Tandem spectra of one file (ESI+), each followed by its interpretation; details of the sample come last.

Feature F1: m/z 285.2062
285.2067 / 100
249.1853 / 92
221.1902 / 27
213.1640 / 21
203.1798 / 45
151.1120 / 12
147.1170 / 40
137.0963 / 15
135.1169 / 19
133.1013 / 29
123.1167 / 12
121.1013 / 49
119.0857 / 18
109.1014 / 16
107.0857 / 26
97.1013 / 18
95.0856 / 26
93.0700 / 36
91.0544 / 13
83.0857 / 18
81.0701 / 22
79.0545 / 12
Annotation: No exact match. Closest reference: 8-hydroxy-8-(3-octyloxiran-2-yl)octanoic acid, CCCCCCCCC1OC1C(O)CCCCCCC(=O)O ([M+H]+ 315.2530), shifted by -30.0470 (-C2H6). (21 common, 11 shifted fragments) Ion C16H29O4+, neutral C16H28O4. Treat the relationship as a lead only. Retention 9.8 min.
Annotated peaks: 79.0545 = C6H7+; 81.0701 = C6H9+; 83.0857 = C6H11+; 91.0544 = C7H7+; 93.0700 = C7H9+; 95.0856 = C7H11+; 97.1013 = C7H13+; 107.0857 = C8H11+; 109.1014 = C8H13+; 119.0857 = C9H11+; 121.1013 = C9H13+; 123.1167 = C9H15+; 135.1169 = C10H15+; 137.0963 = C9H13O+; 147.1170 = C11H15+; 151.1120 = C10H15O+; 203.1798 = C15H23+; 213.1640 = C16H21+; 221.1902 = C15H25O+; 249.1853 = C16H25O2+; 285.2067 = C16H29O4+ precursor

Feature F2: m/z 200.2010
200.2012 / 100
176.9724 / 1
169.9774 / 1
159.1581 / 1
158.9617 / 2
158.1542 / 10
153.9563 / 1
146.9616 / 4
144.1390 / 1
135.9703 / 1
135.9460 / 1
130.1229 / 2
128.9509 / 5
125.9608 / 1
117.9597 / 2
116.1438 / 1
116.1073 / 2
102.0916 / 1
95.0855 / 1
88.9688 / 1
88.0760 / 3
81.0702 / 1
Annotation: Ion C12H26NO+, likely [M+H]+ of C12H25NO; structure open. Class: Fatty Acyls. Confidence 0.99. Retention 9.8 min.
Annotated peaks: 81.0702 = C6H9+; 88.0760 = C4H10NO+; 95.0855 = C7H11+; 102.0916 = C5H12NO+; 116.1073 = C6H14NO+; 116.1438 = C7H18N+; 130.1229 = C7H16NO+; 144.1390 = C8H18NO+; 158.1542 = C9H20NO+; 200.2012 = C12H26NO+ precursor
Ranked candidates for C12H25NO [M+H]+: N-propylnonanamide, CCCCCCCCC(=O)NCCC: 0.23; N,N-Dimethyldecanamide, CCCCCCCCCC(=O)N(C)C: 0.04; none of these: 0.73

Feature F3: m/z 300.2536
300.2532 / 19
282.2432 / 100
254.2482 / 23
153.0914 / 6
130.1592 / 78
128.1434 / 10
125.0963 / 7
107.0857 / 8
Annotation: Ion C17H34NO3+, likely [M+H]+ of C17H33NO3; structure open. Class: Fatty Acyls. Confidence 0.98. Retention 9.8 min.
Annotated peaks: 107.0857 = C8H11+; 125.0963 = C8H13O+; 128.1434 = C8H18N+; 130.1592 = C8H20N+; 153.0914 = C9H13O2+; 254.2482 = C16H32NO+; 282.2432 = C17H32NO2+; 300.2532 = C17H34NO3+ precursor
Ranked candidates for C17H33NO3 [M+H]+: 9-(octylamino)-9-oxononanoic acid, CCCCCCCCNC(=O)CCCCCCCC(=O)O: 0.30; CCCCN(CCCC)C(=O)CCCCCCCC(=O)O (in silico): 0.09; none of these: 0.61

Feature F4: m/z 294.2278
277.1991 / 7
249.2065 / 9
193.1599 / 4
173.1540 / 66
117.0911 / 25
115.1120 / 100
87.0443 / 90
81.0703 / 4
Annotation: Ion C14H32NO5+, likely [M+NH4]+ of C14H28O5; structure open. Confidence 0.98. Retention 9.8 min.
Annotated peaks: 81.0703 = C6H9+; 87.0443 = C4H7O2+; 115.1120 = C7H15O+; 117.0911 = C6H13O2+; 173.1540 = C10H21O2+; 193.1599 = C13H21O+; 249.2065 = C13H29O4+
Ranked candidates for C14H28O5 [M+NH4]+: 2-[2-(2-butoxypropoxy)propoxy]propyl formate, CCCCOC(C)COC(C)COC(C)COC=O: 0.09; CCCCOCC(C)OCC(C)OCC(C)OC=O (in silico): 0.07; CCCCOCCCOCCCOCCCOC=O (in silico): 0.03; 2-[2-(2-butan-2-yloxypropoxy)propoxy]propyl formate, CCC(C)OC(C)COC(C)COC(C)COC=O: 0.03; none of these: 0.78

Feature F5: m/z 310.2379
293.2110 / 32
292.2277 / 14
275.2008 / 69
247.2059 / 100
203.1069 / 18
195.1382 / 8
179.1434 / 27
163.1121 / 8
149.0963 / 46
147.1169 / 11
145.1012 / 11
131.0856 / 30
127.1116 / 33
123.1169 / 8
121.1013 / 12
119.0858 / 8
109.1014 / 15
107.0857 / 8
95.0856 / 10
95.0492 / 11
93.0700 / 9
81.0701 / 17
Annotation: Ion formula C18H32NO3+; adduct and structure open. Confidence 1.00. Retention 9.9 min.
Annotated peaks: 81.0701 = C6H9+; 93.0700 = C7H9+; 95.0492 = C6H7O+; 95.0856 = C7H11+; 107.0857 = C8H11+; 109.1014 = C8H13+; 119.0858 = C9H11+; 121.1013 = C9H13+; 123.1169 = C9H15+; 127.1116 = C8H15O+; 131.0856 = C10H11+; 145.1012 = C11H13+; 147.1169 = C11H15+; 149.0963 = C10H13O+; 163.1121 = C11H15O+; 179.1434 = C12H19O+; 195.1382 = C12H19O2+; 247.2059 = C17H27O+; 275.2008 = C18H27O2+; 292.2277 = C18H30NO2+; 293.2110 = C18H29O3+

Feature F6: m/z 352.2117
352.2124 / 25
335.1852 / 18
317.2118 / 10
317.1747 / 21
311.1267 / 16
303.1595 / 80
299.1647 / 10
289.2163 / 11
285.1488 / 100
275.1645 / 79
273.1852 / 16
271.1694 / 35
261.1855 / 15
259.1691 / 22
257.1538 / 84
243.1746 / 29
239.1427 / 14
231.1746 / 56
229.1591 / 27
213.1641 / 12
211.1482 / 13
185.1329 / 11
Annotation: Ion C19H30NO5+, likely [M+NH4]+ of C19H26O5; structure open. Confidence 0.99. Retention 9.9 min.
Annotated peaks: 185.1329 = C14H17+; 211.1482 = C16H19+; 213.1641 = C16H21+; 229.1591 = C16H21O+; 231.1746 = C16H23O+; 239.1427 = C17H19O+; 243.1746 = C17H23O+; 257.1538 = C17H21O2+; 259.1691 = C17H23O2+; 261.1855 = C17H25O2+; 271.1694 = C18H23O2+; 273.1852 = C18H25O2+; 275.1645 = C17H23O3+; 285.1488 = C18H21O3+; 299.1647 = C19H23O3+; 303.1595 = C18H23O4+; 317.1747 = C19H25O4+; 335.1852 = C19H27O5+; 352.2124 = C19H30NO5+ precursor

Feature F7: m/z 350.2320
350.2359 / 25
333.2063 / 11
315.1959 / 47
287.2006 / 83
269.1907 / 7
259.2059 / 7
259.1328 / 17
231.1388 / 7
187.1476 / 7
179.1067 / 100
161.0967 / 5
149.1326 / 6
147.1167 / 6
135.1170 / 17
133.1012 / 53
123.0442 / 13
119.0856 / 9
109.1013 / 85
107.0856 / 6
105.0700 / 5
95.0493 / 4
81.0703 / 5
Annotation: Ion C20H32NO4+, likely [M+NH4]+ of C20H28O4; structure open. Confidence 0.95. Retention 10.0 min.
Annotated peaks: 81.0703 = C6H9+; 95.0493 = C6H7O+; 105.0700 = C8H9+; 107.0856 = C8H11+; 109.1013 = C8H13+; 119.0856 = C9H11+; 123.0442 = C7H7O2+; 133.1012 = C10H13+; 135.1170 = C10H15+; 147.1167 = C11H15+; 149.1326 = C11H17+; 161.0967 = C11H13O+; 179.1067 = C11H15O2+; 187.1476 = C14H19+; 231.1388 = C15H19O2+; 259.2059 = C18H27O+; 269.1907 = C19H25O+; 287.2006 = C19H27O2+; 315.1959 = C20H27O3+; 333.2063 = C20H29O4+; 350.2359 = C20H32NO4+ precursor

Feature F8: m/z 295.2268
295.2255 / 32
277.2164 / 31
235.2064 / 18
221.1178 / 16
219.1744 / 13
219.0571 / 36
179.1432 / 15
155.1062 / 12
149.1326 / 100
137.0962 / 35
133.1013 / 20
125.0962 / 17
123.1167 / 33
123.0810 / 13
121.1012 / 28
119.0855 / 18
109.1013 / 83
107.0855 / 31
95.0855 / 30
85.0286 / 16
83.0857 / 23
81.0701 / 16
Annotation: Ion formula C18H31O3+; adduct and structure open. Confidence 1.00. Retention 10.1 min.
Annotated peaks: 81.0701 = C6H9+; 83.0857 = C6H11+; 85.0286 = C4H5O2+; 95.0855 = C7H11+; 107.0855 = C8H11+; 109.1013 = C8H13+; 119.0855 = C9H11+; 121.1012 = C9H13+; 123.0810 = C8H11O+; 123.1167 = C9H15+; 125.0962 = C8H13O+; 133.1013 = C10H13+; 137.0962 = C9H13O+; 149.1326 = C11H17+; 155.1062 = C9H15O2+; 179.1432 = C12H19O+; 219.1744 = C15H23O+; 235.2064 = C16H27O+; 277.2164 = C18H29O2+; 295.2255 = C18H31O3+ precursor

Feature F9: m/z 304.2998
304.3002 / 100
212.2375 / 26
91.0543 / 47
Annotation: [M]+ of C21H38N: Benzododecinium, CCCCCCCCCCCC[N+](C)(C)Cc1ccccc1, or an isomer much like it. Class: Benzene and substituted derivatives. Confidence 0.98. Retention 10.2 min.
Annotated peaks: 91.0543 = C7H7+; 212.2375 = C14H30N+; 304.3002 = C21H38N+ precursor
Ranked candidates for C21H38N [M]+: Benzododecinium, CCCCCCCCCCCC[N+](C)(C)Cc1ccccc1: 0.98; none of these: 0.02

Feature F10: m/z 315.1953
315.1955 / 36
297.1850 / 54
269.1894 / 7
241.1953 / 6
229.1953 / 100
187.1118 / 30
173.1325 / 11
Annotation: Ion formula C20H27O3+; adduct and structure open. Class: Prenol lipids. Confidence 1.00. Retention 10.2 min.
Annotated peaks: 173.1325 = C13H17+; 187.1118 = C13H15O+; 229.1953 = C17H25+; 241.1953 = C18H25+; 269.1894 = C19H25O+; 297.1850 = C20H25O2+; 315.1955 = C20H27O3+ precursor

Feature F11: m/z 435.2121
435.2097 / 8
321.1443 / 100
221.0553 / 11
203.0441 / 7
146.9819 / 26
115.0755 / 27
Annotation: Ion C18H37NaO8P+, likely [M+Na]+ of C18H37O8P; structure open. Class: Organic phosphoric acids and derivatives. Confidence 0.98. Retention 10.2 min.
Annotated peaks: 115.0755 = C6H11O2+; 146.9819 = C2H5NaO4P+; 203.0441 = C6H13NaO4P+; 221.0553 = C6H15NaO5P+; 321.1443 = C12H27NaO6P+; 435.2097 = C18H37NaO8P+ precursor
Ranked candidates for C18H37O8P [M+Na]+: bis(2-butoxyethyl) 2-(4-oxobutoxy)ethyl phosphate, CCCCOCCOP(=O)(OCCOCCCC)OCCOCCCC=O: 0.11; CCCCOCCOP(=O)(OCCOCCCC)OCCOC(=O)CCC (in silico): 0.08; CCCCOCCOP(=O)(OCCOCCCC)OCCOC(=O)C(C)C (in silico): 0.03; none of these: 0.78

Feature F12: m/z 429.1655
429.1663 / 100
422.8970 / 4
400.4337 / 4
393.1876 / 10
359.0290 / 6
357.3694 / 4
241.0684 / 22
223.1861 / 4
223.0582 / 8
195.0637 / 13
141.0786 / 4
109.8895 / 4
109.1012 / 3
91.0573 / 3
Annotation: Not annotated. Retention 10.2 min.

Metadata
Source given for the study: environmental samples
Mass spectrometer: Q Exactive
Method: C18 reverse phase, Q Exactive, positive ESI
Extract: solid phase extraction (PPL), methanol
Material: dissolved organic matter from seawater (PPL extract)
Project: Lab ETNP 2017 and 2018
Tags: DOM, marine metabolomes
Repository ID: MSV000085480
